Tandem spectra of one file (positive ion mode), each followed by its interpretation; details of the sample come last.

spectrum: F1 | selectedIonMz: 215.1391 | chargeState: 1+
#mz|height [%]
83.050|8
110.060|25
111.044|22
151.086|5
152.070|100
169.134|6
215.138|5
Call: The ion is C10H19N2O3+. Confidence 0.99. Retention time: 87 s.
Peak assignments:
m/z 83.050 C5H7O+
m/z 110.060 C6H8NO+
m/z 111.044 C6H7O2+
m/z 151.086 C8H11N2O+ (loss of C2H8O2)
m/z 152.070 C8H10NO2+ (loss of C2H9NO)
m/z 169.134 C9H17N2O+ (loss of CH2O2)
m/z 215.138 C10H19N2O3+ precursor

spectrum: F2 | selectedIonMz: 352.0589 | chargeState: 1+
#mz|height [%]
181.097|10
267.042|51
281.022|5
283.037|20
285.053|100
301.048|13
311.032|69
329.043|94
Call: Unknown. Retention time: 79 s.

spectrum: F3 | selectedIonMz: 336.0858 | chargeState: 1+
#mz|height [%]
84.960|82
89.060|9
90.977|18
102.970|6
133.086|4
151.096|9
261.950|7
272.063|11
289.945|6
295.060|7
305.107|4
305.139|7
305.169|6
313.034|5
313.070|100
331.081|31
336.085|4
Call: No confident match or formula. Retention time: 81 s.

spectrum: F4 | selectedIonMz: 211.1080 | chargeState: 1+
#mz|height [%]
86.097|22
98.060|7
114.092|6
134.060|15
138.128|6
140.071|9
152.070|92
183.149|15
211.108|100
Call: The ion is C10H15N2O3+. Confidence 1.00. Retention time: 63 s.
Peak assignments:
m/z 86.097 C5H12N+
m/z 98.060 C5H8NO+
m/z 114.092 C6H12NO+ (loss of C4H3NO2)
m/z 134.060 C8H8NO+ (loss of C2H7NO2)
m/z 140.071 C7H10NO2+ (loss of C3H5NO)
m/z 152.070 C8H10NO2+ (loss of C2H5NO)
m/z 211.108 C10H15N2O3+ precursor

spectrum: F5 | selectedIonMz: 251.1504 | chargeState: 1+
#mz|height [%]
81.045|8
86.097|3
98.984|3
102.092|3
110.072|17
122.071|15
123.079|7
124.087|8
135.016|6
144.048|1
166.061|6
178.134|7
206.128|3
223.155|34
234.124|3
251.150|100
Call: Ion formula probably C12H19N4O2+. Confidence 0.51. Retention time: 64 s.
Ranked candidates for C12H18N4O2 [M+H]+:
CC(=CCCO)N(C=O)Cc1cnc(C)nc1N (0.20)
Cyclo(histidyl-leucyl), CC(C)CC1NC(=O)C(Cc2cnc[nH]2)NC1=O (0.12)
other (0.68)
Peak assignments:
m/z 81.045 C4H5N2+
m/z 86.097 C5H12N+
m/z 102.092 C5H12NO+
m/z 110.072 C5H8N3+
m/z 122.071 C6H8N3+
m/z 123.079 C6H9N3+•
m/z 124.087 C6H10N3+
m/z 166.061 C7H8N3O2+ (loss of C5H11N)
m/z 178.134 C10H16N3+ (loss of C2H3NO2)
m/z 206.128 C11H16N3O+ (loss of CH3NO)
m/z 223.155 C11H19N4O+ (loss of CO)
m/z 234.124 C12H16N3O2+ (loss of NH3)
m/z 251.150 C12H19N4O2+ precursor

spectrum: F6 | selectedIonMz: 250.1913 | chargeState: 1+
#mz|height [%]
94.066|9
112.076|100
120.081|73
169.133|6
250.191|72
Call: The ion is C14H24N3O+. Confidence 0.96. Retention time: 80 s.
Peak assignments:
m/z 94.066 C6H8N+
m/z 112.076 C6H10NO+
m/z 120.081 C8H10N+
m/z 169.133 C9H17N2O+ (loss of C5H7N)
m/z 250.191 C14H24N3O+ precursor

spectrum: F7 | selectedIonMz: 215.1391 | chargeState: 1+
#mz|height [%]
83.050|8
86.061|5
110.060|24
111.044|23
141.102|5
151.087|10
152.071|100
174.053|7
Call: The ion is C10H19N2O3+. Confidence 0.98. Retention time: 82 s.
Peak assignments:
m/z 83.050 C5H7O+
m/z 86.061 C4H8NO+
m/z 110.060 C6H8NO+
m/z 111.044 C6H7O2+
m/z 141.102 C7H13N2O+ (loss of C3H6O2)
m/z 151.087 C8H11N2O+ (loss of C2H8O2)
m/z 152.071 C8H10NO2+ (loss of C2H9NO)

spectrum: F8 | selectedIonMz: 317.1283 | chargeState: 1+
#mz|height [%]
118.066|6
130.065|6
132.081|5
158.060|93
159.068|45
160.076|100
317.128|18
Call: The ion is C20H17N2O2+. Confidence 0.99. Retention time: 80 s.
Ranked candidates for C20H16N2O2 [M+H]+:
Oc1ccc2ccccc2c1NNc1c(O)ccc2ccccc12 (in silico) (0.13)
5-[2-(8-hydroxyquinolin-5-yl)ethyl]quinolin-8-ol, Oc1ccc(CCc2ccc(O)c3ncccc23)c2cccnc12 (0.09)
other (0.78)
Peak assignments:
m/z 118.066 C8H8N+
m/z 130.065 C9H8N+
m/z 132.081 C9H10N+
m/z 158.060 C10H8NO+
m/z 159.068 C10H9NO+•
m/z 160.076 C10H10NO+
m/z 317.128 C20H17N2O2+ precursor

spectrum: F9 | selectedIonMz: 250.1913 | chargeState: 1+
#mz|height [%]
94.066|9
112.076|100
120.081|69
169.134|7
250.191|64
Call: The ion is C14H24N3O+. Confidence 0.96. Retention time: 85 s.
Peak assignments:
m/z 94.066 C6H8N+
m/z 112.076 C6H10NO+
m/z 120.081 C8H10N+
m/z 169.134 C9H17N2O+ (loss of C5H7N)
m/z 250.191 C14H24N3O+ precursor

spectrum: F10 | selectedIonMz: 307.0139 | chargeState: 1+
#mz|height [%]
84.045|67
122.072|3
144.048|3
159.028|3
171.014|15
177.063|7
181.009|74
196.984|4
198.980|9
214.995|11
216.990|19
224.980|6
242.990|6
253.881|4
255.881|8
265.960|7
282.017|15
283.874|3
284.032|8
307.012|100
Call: Unknown. Retention time: 64 s.

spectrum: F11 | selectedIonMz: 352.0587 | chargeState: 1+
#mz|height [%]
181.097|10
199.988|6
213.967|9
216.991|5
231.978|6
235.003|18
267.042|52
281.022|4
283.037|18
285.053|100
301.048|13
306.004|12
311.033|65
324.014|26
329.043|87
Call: No confident match or formula. Retention time: 68 s.

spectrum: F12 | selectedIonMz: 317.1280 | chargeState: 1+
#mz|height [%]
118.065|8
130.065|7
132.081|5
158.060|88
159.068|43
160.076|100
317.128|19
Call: The ion is C20H17N2O2+. Confidence 0.99. Retention time: 74 s.
Ranked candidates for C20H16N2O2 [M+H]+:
Oc1ccc2ccccc2c1NNc1c(O)ccc2ccccc12 (in silico) (0.13)
5-[2-(8-hydroxyquinolin-5-yl)ethyl]quinolin-8-ol, Oc1ccc(CCc2ccc(O)c3ncccc23)c2cccnc12 (0.09)
other (0.78)
Peak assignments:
m/z 118.065 C8H8N+
m/z 130.065 C9H8N+
m/z 132.081 C9H10N+
m/z 158.060 C10H8NO+
m/z 159.068 C10H9NO+•
m/z 160.076 C10H10NO+
m/z 317.128 C20H17N2O2+ precursor

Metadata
The study covers: Streptomyces, Micromonospora, Actinomadura, Verrucosispora
Instrument: Q Exactive
Preparation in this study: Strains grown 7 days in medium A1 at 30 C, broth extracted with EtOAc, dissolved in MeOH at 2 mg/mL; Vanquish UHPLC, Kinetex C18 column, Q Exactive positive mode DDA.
Strain: PTE-021
Extract: ethyl acetate
Time: 7 days
Method: Q Exactive, C18, positive mode
Material: bacterial culture crude extract
Medium: medium A1
Dataset: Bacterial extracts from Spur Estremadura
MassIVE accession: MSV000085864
